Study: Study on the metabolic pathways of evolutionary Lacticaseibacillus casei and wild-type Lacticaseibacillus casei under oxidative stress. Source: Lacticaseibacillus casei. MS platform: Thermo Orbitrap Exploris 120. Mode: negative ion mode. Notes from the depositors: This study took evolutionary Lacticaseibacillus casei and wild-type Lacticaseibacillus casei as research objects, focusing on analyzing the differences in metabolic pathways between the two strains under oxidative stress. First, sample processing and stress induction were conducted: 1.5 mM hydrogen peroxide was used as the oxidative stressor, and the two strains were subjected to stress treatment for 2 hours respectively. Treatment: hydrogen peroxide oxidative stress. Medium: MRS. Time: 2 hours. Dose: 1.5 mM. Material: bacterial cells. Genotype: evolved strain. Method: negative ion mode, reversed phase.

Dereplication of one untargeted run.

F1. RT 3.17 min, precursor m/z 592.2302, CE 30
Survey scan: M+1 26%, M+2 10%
127.051 (138, C5H7N2O2-), 210.077 (169, C10H12NO4-), 217.065 (291), 234.092 (89), 272.113 (112, C10H16N4O5-•), 299.136 (278, C12H19N4O5-), 329.166 (61), 345.124 (135, C13H21N4O5S-), 348.111 (58), 363.134 (999)
ID: Likely formula C23H39N5O11S ([M-H]-, ion C23H38N5O11S-). Estimated probability 0.98.

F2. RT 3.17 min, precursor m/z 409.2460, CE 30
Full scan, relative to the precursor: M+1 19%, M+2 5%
114.056 (161, C5H8NO2-), 125.072 (49, C6H9N2O-), 169.135 (87, C9H17N2O-), 195.113 (49, C10H15N2O2-), 197.130 (658, C10H17N2O2-), 211.109 (979, C10H15N2O3- loss of C10H18N2O2), 214.156 (51, C10H20N3O2- loss of C10H13NO3), 294.183 (66, C15H24N3O3- loss of C5H9NO2), 365.256 (877, C19H33N4O3- loss of CO2), 409.245 (999, C20H33N4O5- (precursor))
ID: Composition C20H33N4O5-; not identified further. Estimated probability 1.00.

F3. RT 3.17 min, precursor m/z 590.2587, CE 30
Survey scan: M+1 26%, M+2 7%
128.035 (62, C5H6NO3-), 145.062 (41, C5H9N2O3-), 185.057 (45, C7H9N2O4-), 186.088 (121, C7H12N3O3-), 216.099 (40, C8H14N3O4-), 316.130 (71, C16H18N3O4-), 342.179 (87, C14H24N5O5-), 386.168 (346, C15H24N5O7-), 390.178 (243), 590.258 (999, C26H36N7O9- (precursor))
ID: Likely formula C26H37N7O9 ([M-H]-, ion C26H36N7O9-). Estimated probability 0.94.

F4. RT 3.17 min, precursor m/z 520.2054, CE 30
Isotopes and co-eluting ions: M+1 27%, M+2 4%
110.025 (192, C5H4NO2-), 128.035 (999, C5H6NO3-), 129.039 (189), 146.046 (181, C5H8NO4-), 187.073 (183, C7H11N2O4-), 272.125 (120, C11H18N3O5-), 273.127 (96), 292.097 (135, C18H14NO3-), 391.162 (205, C18H23N4O6- loss of C5H7NO3), 392.165 (422)
ID: Composition C23H30N5O9-; not identified further. Class: Carboxylic acids and derivatives. Estimated probability 0.98.

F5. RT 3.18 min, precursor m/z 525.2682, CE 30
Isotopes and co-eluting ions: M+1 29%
88.040 (126, C3H6NO2-), 110.025 (133, C5H4NO2-), 185.093 (388, C8H13N2O3-), 282.146 (74, C13H20N3O4-), 299.173 (80, C13H23N4O4-), 355.162 (276, C15H23N4O6- loss of C8H14N2O2), 357.178 (50, C15H25N4O6- loss of C8H12N2O2), 436.220 (73, C20H30N5O6- loss of C3H7NO2), 481.240 (49), 525.268 (999, C23H37N6O8- (precursor))
ID: Likely formula C23H38N6O8 ([M-H]-, ion C23H37N6O8-). Estimated probability 0.98.

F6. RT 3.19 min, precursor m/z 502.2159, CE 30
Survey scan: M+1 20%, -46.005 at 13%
128.035 (524, C5H6NO3-), 130.087 (127, C6H12NO2-), 195.078 (999, C9H11N2O3-), 239.068 (141, C10H11N2O5-), 241.120 (653, C11H17N2O4-), 308.162 (151, C15H22N3O4- loss of C5H10N2O6), 352.152 (482, C16H22N3O6- loss of C4H10N2O4), 449.168 (234, C20H25N4O8- loss of 2 H2O + NH3), 467.179 (733, C20H27N4O9- loss of H2O + NH3), 484.206 (127, C20H30N5O9- loss of H2O)
ID: Composition C20H32N5O10-; not identified further. Estimated probability 1.00.

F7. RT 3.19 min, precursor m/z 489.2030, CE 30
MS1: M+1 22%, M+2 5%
130.087 (140, C6H12NO2-), 227.140 (999, C11H19N2O3-), 243.081 (315), 374.176 (274, C16H28N3O5S- loss of C4H5NO3), 390.167 (182, C19H24N3O6- loss of CH9NO2S), 408.178 (158, C19H26N3O7- loss of CH7NOS), 425.204 (158, C19H29N4O7- loss of CH4OS), 454.166 (441, C20H28N3O7S- loss of H2O + NH3), 472.176 (220, C20H30N3O8S- loss of NH3), 489.203 (314, C20H33N4O8S- (precursor))
ID: Likely formula C20H34N4O8S ([M-H]-, ion C20H33N4O8S-). Estimated probability 0.99.

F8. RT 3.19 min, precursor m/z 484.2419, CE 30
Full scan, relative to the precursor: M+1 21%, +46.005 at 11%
127.051 (112, C5H7N2O2-), 128.035 (121, C5H6NO3-), 185.093 (152, C8H13N2O3-), 227.140 (182, C11H19N2O3-), 258.146 (85, C11H20N3O4-), 316.152 (81, C13H22N3O6- loss of C8H12N2O2), 355.200 (82, C18H29NO6-•), 369.176 (76), 466.233 (148), 484.242 (999, C21H34N5O8- (precursor))
ID: Likely formula C21H35N5O8 ([M-H]-, ion C21H34N5O8-). Estimated probability 0.99.

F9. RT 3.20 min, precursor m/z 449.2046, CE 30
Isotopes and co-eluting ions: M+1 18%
74.025 (131, C2H4NO2-), 128.035 (999, C5H6NO3-), 146.046 (157, C5H8NO4-), 163.088 (109, C9H11N2O-), 185.057 (63, C7H9N2O4-), 258.163 (61), 263.140 (100, C14H19N2O3- loss of C7H10N2O4), 320.162 (687, C16H22N3O4- loss of C5H7NO3), 405.213 (144, C20H29N4O5- loss of CO2), 449.204 (213, C21H29N4O7- (precursor))
ID: Composition C21H29N4O7-; not identified further. Estimated probability 0.99.

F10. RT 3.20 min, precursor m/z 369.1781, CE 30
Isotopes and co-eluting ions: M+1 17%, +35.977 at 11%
127.051 (521, C5H7N2O2-), 128.035 (81, C5H6NO3-), 130.087 (142, C6H12NO2-), 145.062 (999, C5H9N2O3-), 185.094 (92, C8H13N2O3- loss of C8H12N2O3), 223.109 (671, C11H15N2O3- loss of C5H10N2O3), 224.140 (112, C11H18N3O2- loss of C5H7NO4), 238.120 (98, C11H16N3O3- loss of C5H9NO3), 307.177 (106, C15H23N4O3- loss of CH2O3), 325.187 (393)
ID: Composition C16H25N4O6-; not identified further. Estimated probability 1.00.

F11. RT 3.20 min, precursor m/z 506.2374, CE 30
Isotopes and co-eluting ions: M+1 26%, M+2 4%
127.051 (79, C5H7N2O2-), 164.047 (68, C7H6N3O2-), 166.062 (76, C7H8N3O2-), 167.046 (107, C7H7N2O3-), 184.073 (999, C7H10N3O3-), 225.100 (79, C9H13N4O3-), 232.109 (117, C12H14N3O2-), 249.136 (293, C12H17N4O2-), 297.157 (98, C13H21N4O4-), 506.237 (969, C22H32N7O7- (precursor))
ID: Likely formula C22H33N7O7 ([M-H]-, ion C22H32N7O7-). Class: Polypeptides. Estimated probability 0.99.
Possible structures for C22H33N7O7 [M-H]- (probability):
- CC(C)CC(NC(=O)CNC(=O)C1CCC(=O)N1)C(=O)NC(Cc1cnc[nH]1)C(=O)NC(C)C(=O)O (in silico), p=12%
- CCC(C)C(NC(=O)CNC(=O)C1CCC(=O)N1)C(=O)NC(Cc1cnc[nH]1)C(=O)NC(C)C(=O)O (in silico), p=3%
- other, p=85%

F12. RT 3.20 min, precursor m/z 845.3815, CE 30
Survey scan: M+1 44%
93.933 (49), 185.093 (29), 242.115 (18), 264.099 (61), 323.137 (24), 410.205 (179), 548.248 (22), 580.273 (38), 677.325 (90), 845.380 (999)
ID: Not annotated.

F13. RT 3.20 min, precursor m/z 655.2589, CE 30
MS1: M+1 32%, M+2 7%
127.051 (537, C5H7N2O2-), 128.035 (999, C5H6NO3-), 146.046 (320, C5H8NO4-), 196.062 (404, C9H10NO4-), 330.131 (400, C13H20N3O7-), 350.136 (546, C16H20N3O6-), 496.205 (349), 509.189 (577, C22H29N4O10- loss of C5H10N2O3), 526.216 (947, C22H32N5O10- loss of C5H7NO3), 637.247 (406, C27H37N6O12- loss of H2O)
ID: Likely formula C27H40N6O13 ([M-H]-, ion C27H39N6O13-). Estimated probability 0.97.
Possible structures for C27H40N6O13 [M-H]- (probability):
- CC(C)C(NC(=O)C(CC(=O)O)NC(=O)C1CCC(=O)N1)C(=O)N1CCCC1C(=O)NC(CO)C(=O)NC(CCC(=O)O)C(=O)O (in silico), p=13%
- other, p=87%

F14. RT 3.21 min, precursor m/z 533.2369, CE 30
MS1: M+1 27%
88.040 (239, C3H6NO2-), 110.025 (89, C5H4NO2-), 129.067 (92, C5H9N2O2-), 159.078 (153, C6H11N2O3-), 203.083 (137, C11H11N2O2-), 259.109 (128, C14H15N2O3-), 315.147 (150, C16H19N4O3-), 329.147 (860, C13H21N4O6-), 333.157 (342, C16H21N4O4-), 533.237 (999, C24H33N6O8- (precursor))
ID: Likely formula C24H34N6O8 ([M-H]-, ion C24H33N6O8-). Estimated probability 0.96.
Possible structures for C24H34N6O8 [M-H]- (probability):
- CC(NC(=O)C(C)NC(=O)CNC(=O)C1CC(O)CN1C(=O)C(Cc1ccccc1)NC(=O)CN)C(=O)O (in silico), p=17%
- other, p=83%

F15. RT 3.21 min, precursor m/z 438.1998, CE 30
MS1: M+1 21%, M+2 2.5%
74.025 (198, C2H4NO2-), 127.051 (73, C5H7N2O2-), 167.046 (160, C7H7N2O3-), 184.073 (267, C7H10N3O3-), 226.156 (215, C11H20N3O2-), 264.099 (67, C12H14N3O4- loss of C7H14N2O3), 270.146 (333, C12H20N3O4- loss of C7H8N2O3), 319.178 (124, C16H23N4O3- loss of C3H5NO4), 363.168 (130, C17H23N4O5- loss of C2H5NO2), 438.198 (999, C19H28N5O7- (precursor))
ID: Likely formula C19H29N5O7 ([M-H]-, ion C19H28N5O7-). Class: Polypeptides. Estimated probability 0.99.
Possible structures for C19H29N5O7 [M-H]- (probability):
- CC(C)C(NC(=O)C1CCCN1C(=O)CNC(=O)C1CCC(=O)N1)C(=O)NCC(=O)O (in silico), p=12%
- other, p=88%

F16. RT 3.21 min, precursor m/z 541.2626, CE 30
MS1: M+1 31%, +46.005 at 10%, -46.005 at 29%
127.052 (66, C5H7N2O2-), 128.035 (188, C5H6NO3-), 180.103 (88, C10H14NO2-), 184.073 (70, C7H10N3O3-), 185.093 (89, C8H13N2O3-), 202.084 (47, C7H12N3O4-), 466.232 (74), 511.326 (121), 523.252 (238, C23H35N6O8- loss of H2O), 541.263 (999, C23H37N6O9- (precursor))
ID: Composition C23H37N6O9-; not identified further. Estimated probability 0.96.

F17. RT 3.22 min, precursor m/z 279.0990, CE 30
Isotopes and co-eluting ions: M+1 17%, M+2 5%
113.036 (313, C4H5N2O2- loss of C9H10O3), 126.044 (587, C5H6N2O2-•), 148.077 (146, C9H10NO- loss of C4H5NO4), 164.072 (999, C9H10NO2- (piece *NC(Cc1ccccc1)C(=O)O)), 175.088 (352, C10H11N2O- loss of C3H4O4), 199.088 (164, C12H11N2O- loss of CH4O4), 200.072 (335, C12H10NO2- loss of CH5NO3), 217.098 (730, C12H13N2O2- loss of CH2O3), 244.062 (185, C13H10NO4- loss of H2O + NH3), 261.088 (364, C13H13N2O4- loss of H2O)
ID: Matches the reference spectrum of Asp-Phe. Formula C13H16N2O5, ion [M-H]-, structure c1cccc(CC(NC(=O)C(N)CC(=O)O)C(=O)O)c1.

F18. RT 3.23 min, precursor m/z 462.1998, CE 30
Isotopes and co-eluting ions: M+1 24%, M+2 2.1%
88.040 (478, C3H6NO2-), 110.025 (999, C5H4NO2-), 127.051 (84, C5H7N2O2-), 145.062 (126, C5H9N2O3-), 203.083 (127, C11H11N2O2-), 214.120 (181, C9H16N3O3-), 258.110 (921, C10H16N3O5-), 262.120 (122, C13H16N3O3-), 388.152 (81, C19H22N3O6- loss of C2H6N2O), 462.200 (942, C21H28N5O7- (precursor))
ID: Likely formula C21H29N5O7 ([M-H]-, ion C21H28N5O7-). Class: Carboxylic acids and derivatives. Estimated probability 0.99.
Possible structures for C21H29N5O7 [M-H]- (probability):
- CC(NC(=O)CNC(=O)C1CC(O)CN1C(=O)C(Cc1ccccc1)NC(=O)CN)C(=O)O (in silico), p=21%
- other, p=79%

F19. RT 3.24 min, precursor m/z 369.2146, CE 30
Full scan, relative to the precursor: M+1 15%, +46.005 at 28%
116.072 (60, C5H10NO2-), 127.052 (75, C5H7N2O2-), 130.087 (688, C6H12NO2-), 155.083 (66, C7H11N2O2-), 169.135 (53, C9H17N2O-), 197.130 (65, C10H17N2O2- loss of C7H12N2O3), 213.125 (295, C10H17N2O3- loss of C7H12N2O2), 238.120 (507, C11H16N3O3- loss of C6H13NO2), 325.225 (366, C16H29N4O3- loss of CO2), 369.215 (999, C17H29N4O5- (precursor))
ID: Composition C17H29N4O5-; not identified further. Estimated probability 0.98.

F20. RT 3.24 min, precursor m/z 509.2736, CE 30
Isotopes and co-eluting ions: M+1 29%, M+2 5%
74.025 (218, C2H4NO2-), 113.072 (55, C5H9N2O-), 184.110 (44, C8H14N3O2-), 240.172 (172, C12H22N3O2-), 241.131 (248, C10H17N4O3-), 284.161 (165, C13H22N3O4-), 297.192 (43, C13H29O7-), 434.241 (151, C21H32N5O5- loss of C2H5NO2), 465.283 (34, C22H37N6O5- loss of CO2), 509.274 (999, C23H37N6O7- (precursor))
ID: Likely formula C23H38N6O7 ([M-H]-, ion C23H37N6O7-). Class: Polypeptides. Estimated probability 0.97.

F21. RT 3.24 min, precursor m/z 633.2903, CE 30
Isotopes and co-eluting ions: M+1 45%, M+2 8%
116.072 (63, C5H10NO2-), 128.035 (640, C5H6NO3-), 213.125 (253, C10H17N2O3-), 225.088 (177, C10H13N2O4-), 238.084 (143, C10H12N3O4-), 290.115 (129, C14H16N3O4-), 308.124 (59, C14H18N3O5-), 324.157 (122, C15H22N3O5-), 342.165 (51), 633.289 (999, C29H41N6O10- (precursor))
ID: Likely formula C29H42N6O10 ([M-H]-, ion C29H41N6O10-). Estimated probability 0.91.
Possible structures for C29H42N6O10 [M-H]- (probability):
- CC(C)C(NC(=O)C1CCCN1C(=O)C(CCC(=O)O)NC(=O)C(CCC(N)=O)NC(=O)C(N)Cc1ccc(O)cc1)C(=O)O (in silico), p=14%
- other, p=86%

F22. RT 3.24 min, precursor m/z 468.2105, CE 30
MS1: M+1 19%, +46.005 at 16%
52.024 (51), 127.051 (385, C5H7N2O2-), 130.051 (62, C5H8NO3-), 167.046 (212, C7H7N2O3-), 184.073 (200, C7H10N3O3-), 185.057 (50, C7H9N2O4-), 187.073 (503, C7H11N2O4-), 225.125 (63, C11H17N2O3-), 424.221 (61, C19H30N5O6- loss of CO2), 468.209 (999, C20H30N5O8- (precursor))
ID: Likely formula C20H31N5O8 ([M-H]-, ion C20H30N5O8-). Estimated probability 0.99.

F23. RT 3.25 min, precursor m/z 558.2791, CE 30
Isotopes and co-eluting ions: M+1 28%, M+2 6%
128.035 (119, C5H6NO3-), 171.078 (207, C7H11N2O3-), 180.103 (271, C10H14NO2-), 298.141 (67, C13H20N3O5-), 351.204 (98), 395.191 (127), 452.213 (230, C17H32N4O10-•), 470.225 (333, C20H32N5O8- loss of C4H8O2), 514.252 (999, C22H36N5O9- loss of C2H4O), 558.278 (265, C24H40N5O10- (precursor))
ID: Likely formula C24H41N5O10 ([M-H]-, ion C24H40N5O10-). Class: Polypeptides. Estimated probability 0.94.

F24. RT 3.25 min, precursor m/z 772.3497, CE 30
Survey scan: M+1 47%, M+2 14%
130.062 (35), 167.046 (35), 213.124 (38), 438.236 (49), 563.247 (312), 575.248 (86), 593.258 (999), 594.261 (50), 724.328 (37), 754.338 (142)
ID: No confident match or formula.

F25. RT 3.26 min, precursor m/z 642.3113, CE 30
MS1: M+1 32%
187.073 (66, C7H11N2O4-), 283.141 (49, C12H19N4O4-), 454.232 (39, C20H32N5O7- loss of C7H12N2O4), 456.246 (69), 468.210 (52, C20H30N5O8- loss of C7H14N2O3), 472.241 (41, C20H34N5O8- loss of C7H10N2O3), 511.252 (40, C22H35N6O8- loss of C5H9NO3), 567.279 (80, C25H39N6O9- loss of C2H5NO2), 624.300 (287, C27H42N7O10- loss of H2O), 642.311 (999, C27H44N7O11- (precursor))
ID: Likely formula C27H45N7O11 ([M-H]-, ion C27H44N7O11-). Estimated probability 0.98.

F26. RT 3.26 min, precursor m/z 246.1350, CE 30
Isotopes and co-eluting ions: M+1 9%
59.014 (999, C2H3O2- loss of C9H17NO3), 71.014 (582, C3H3O2- loss of C8H17NO3), 73.030 (135, C3H5O2- loss of C8H15NO3), 82.066 (63, C5H8N- loss of C6H12O5), 89.024 (218, C3H5O3- loss of C8H15NO2), 110.097 (67, C7H12N- loss of C4H8O5), 128.108 (155, C7H14NO- loss of C4H6O4), 129.092 (53, C7H13O2- loss of C4H7NO3), 138.093 (165, C8H12NO- loss of C3H8O4), 156.103 (969, C8H14NO2- loss of C3H6O3)
ID: Composition C11H20NO5-; not identified further. Estimated probability 0.99.

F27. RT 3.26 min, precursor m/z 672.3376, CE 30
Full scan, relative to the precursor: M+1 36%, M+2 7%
127.051 (84, C5H7N2O2-), 145.062 (82, C5H9N2O3-), 224.104 (112, C10H14N3O3-), 242.115 (500, C10H16N3O4-), 259.109 (192, C14H15N2O3-), 266.151 (165, C13H20N3O3-), 352.199 (240, C16H26N5O4-), 502.231 (130, C24H32N5O7- loss of C8H14N2O2), 566.294 (81, C25H40N7O8- loss of C7H6O), 672.337 (999, C32H46N7O9- (precursor))
ID: Likely formula C32H47N7O9 ([M-H]-, ion C32H46N7O9-). Estimated probability 0.99.
Possible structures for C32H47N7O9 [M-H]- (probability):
- CC(N)C(=O)NC(C(=O)N1CCCC1C(=O)NC(Cc1ccc(O)cc1)C(=O)N1CCCC1C(=O)NC(CCC(N)=O)C(=O)O)C(C)C, p=16%
- CC(=O)NC(CCCCN)C(=O)N1CCCC1C(=O)NC(Cc1ccc(O)cc1)C(=O)N1CCCC1C(=O)NC(CCC(N)=O)C(=O)O (in silico), p=5%
- other, p=79%

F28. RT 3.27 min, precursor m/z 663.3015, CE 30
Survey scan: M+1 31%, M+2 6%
171.078 (412, C7H11N2O3-), 201.088 (272, C8H13N2O4-), 259.109 (386, C14H15N2O3-), 441.178 (268), 453.178 (313, C23H25N4O6-), 485.168 (999, C23H25N4O8- loss of C7H18N2O3), 515.178 (973, C24H27N4O9- loss of C6H16N2O2), 615.279 (396, C29H39N6O9- loss of CH4O2), 645.289 (818, C30H41N6O10- loss of H2O), 663.298 (544, C30H43N6O11- (precursor))
ID: Likely formula C30H44N6O11 ([M-H]-, ion C30H43N6O11-). Class: Polypeptides. Estimated probability 0.94.

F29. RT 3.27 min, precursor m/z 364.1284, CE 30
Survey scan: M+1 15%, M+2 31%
74.025 (236, C2H4NO2-), 88.041 (89, C3H6NO2-), 104.035 (244, C3H6NO3-), 223.109 (202, C11H15N2O3- loss of C3H8ClNO3), 241.120 (153, C11H17N2O4- loss of C3H6ClNO2), 254.152 (104, C12H20N3O3- loss of C2H3ClO3), 266.151 (262, C13H20N3O3- loss of CH3ClO3), 298.141 (757, C13H20N3O5- loss of CH3ClO), 320.162 (82), 328.151 (999, C14H22N3O6- loss of HCl)
ID: Likely formula C14H23N3O6 ([M+Cl]-, ion C14H23ClN3O6-). Estimated probability 0.96.
Possible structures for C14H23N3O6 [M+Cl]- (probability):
- CCC(C)C(NC(=O)C1CCC(=O)N1)C(=O)NC(CO)C(=O)O (in silico), p=9%
- CC(C)CC(NC(=O)C1CCC(=O)N1)C(=O)NC(CO)C(=O)O (in silico), p=6%
- other, p=85%

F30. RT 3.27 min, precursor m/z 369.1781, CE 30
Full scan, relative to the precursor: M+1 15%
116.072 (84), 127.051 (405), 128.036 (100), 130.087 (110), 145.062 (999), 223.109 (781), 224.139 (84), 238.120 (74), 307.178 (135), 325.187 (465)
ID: Unknown.

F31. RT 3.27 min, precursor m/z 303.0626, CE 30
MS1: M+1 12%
71.014 (102, C3H3O2-), 115.004 (468, C4H3O4- loss of C10H8N2O2), 144.046 (564, C9H6NO- loss of C5H5NO5), 187.030 (39), 187.051 (999, C10H7N2O2- loss of C4H4O4), 197.072 (42, C12H9N2O- loss of C2H2O5), 215.083 (74, C12H11N2O2- loss of C2O4), 241.063 (154, C13H9N2O3- loss of CH2O3), 259.073 (466, C13H11N2O4- loss of CO2), 303.063 (176, C14H11N2O6- (precursor))
ID: Composition C14H11N2O6-; not identified further. Class: Carboxylic acids and derivatives. Estimated probability 1.00.

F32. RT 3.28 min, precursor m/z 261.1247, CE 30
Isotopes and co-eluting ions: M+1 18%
91.055 (137, C7H7- loss of C7H10N2O3), 113.072 (869, C5H9N2O- loss of C9H8O2), 126.043 (105, C5H6N2O2-•), 147.045 (292, C9H7O2- loss of C5H10N2O), 148.077 (38, C9H10NO- loss of C5H7NO2), 164.072 (72, C9H10NO2- loss of C5H7NO), 200.071 (36, C12H10NO2- loss of C2H7NO), 217.098 (39, C12H13N2O2- loss of C2H4O), 217.135 (102, C13H17N2O- loss of CO2), 261.124 (999, C14H17N2O3- (precursor))
ID: Composition C14H17N2O3-; not identified further. May be an in-source fragment. Estimated probability 1.00.

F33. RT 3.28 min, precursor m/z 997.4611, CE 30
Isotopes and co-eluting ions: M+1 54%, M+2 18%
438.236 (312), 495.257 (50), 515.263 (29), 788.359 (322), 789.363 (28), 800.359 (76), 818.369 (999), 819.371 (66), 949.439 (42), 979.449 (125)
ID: Unknown.

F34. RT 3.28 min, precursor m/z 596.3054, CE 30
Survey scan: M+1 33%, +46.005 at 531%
74.025 (55, C2H4NO2-), 170.093 (53, C7H12N3O2-), 210.090 (45), 284.136 (94), 284.165 (57), 341.183 (66), 477.247 (105, C22H33N6O6- loss of C4H9NO3), 552.279 (999, C24H38N7O8- loss of C2H4O), 553.285 (67), 596.307 (197, C26H42N7O9- (precursor))
ID: Likely formula C26H43N7O9 ([M-H]-, ion C26H42N7O9-). Estimated probability 0.97.

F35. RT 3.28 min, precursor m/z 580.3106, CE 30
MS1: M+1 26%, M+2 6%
74.025 (112, C2H4NO2-), 170.094 (51, C7H12N3O2-), 226.156 (85, C11H20N3O2-), 270.146 (124, C12H20N3O4-), 283.178 (41, C13H23N4O3-), 326.184 (197, C14H24N5O4-), 327.167 (74, C14H23N4O5-), 461.289 (37, C23H37N6O4- loss of C3H5NO4), 505.278 (114, C24H37N6O6- loss of C2H5NO2), 580.310 (999, C26H42N7O8- (precursor))
ID: Likely formula C26H43N7O8 ([M-H]-, ion C26H42N7O8-). Class: Polypeptides. Estimated probability 0.98.

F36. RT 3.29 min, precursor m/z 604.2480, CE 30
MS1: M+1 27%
128.035 (51, C5H6NO3-), 184.073 (181, C7H10N3O3-), 197.130 (43, C10H17N2O2-), 202.084 (91, C7H12N3O4-), 228.099 (56, C9H14N3O4-), 241.119 (999, C11H17N2O4-), 246.110 (368, C9H16N3O5-), 321.110 (110, C15H17N2O6-), 339.120 (120, C15H19N2O7-), 586.236 (133, C24H36N5O12- loss of H2O)
ID: Likely formula C24H39N5O13 ([M-H]-, ion C24H38N5O13-). Estimated probability 0.99.

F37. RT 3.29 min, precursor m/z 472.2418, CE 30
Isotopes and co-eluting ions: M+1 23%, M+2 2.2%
96.009 (56, C4H2NO2-), 128.035 (724, C5H6NO3-), 130.087 (106, C6H12NO2-), 197.130 (120, C10H17N2O2-), 212.104 (150, C9H14N3O3-), 224.068 (73, C9H10N3O4-), 241.120 (999, C11H17N2O4-), 259.130 (70, C11H19N2O5-), 454.230 (50, C20H32N5O7- loss of H2O), 472.242 (90, C20H34N5O8- (precursor))
ID: Likely formula C20H35N5O8 ([M-H]-, ion C20H34N5O8-). Estimated probability 1.00.
Possible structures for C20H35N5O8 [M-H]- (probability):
- CC(C)CC(NC(=O)C(CCC(=O)O)NC(=O)C(CC(N)=O)NC(=O)C(N)C(C)C)C(=O)O (in silico), p=6%
- CCC(C)C(NC(=O)C(CCC(=O)O)NC(=O)C(CC(N)=O)NC(=O)C(N)C(C)C)C(=O)O (in silico), p=5%
- other, p=89%

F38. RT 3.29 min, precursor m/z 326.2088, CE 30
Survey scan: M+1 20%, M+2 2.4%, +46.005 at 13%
114.056 (999, C5H8NO2-), 183.151 (24), 211.145 (209, C11H19N2O2- loss of C5H9NO2), 282.219 (125, C15H28N3O2- loss of CO2), 326.208 (52, C16H28N3O4- (precursor))
ID: Composition C16H28N3O4-; not identified further. Class: Carboxylic acids and derivatives. Estimated probability 1.00.
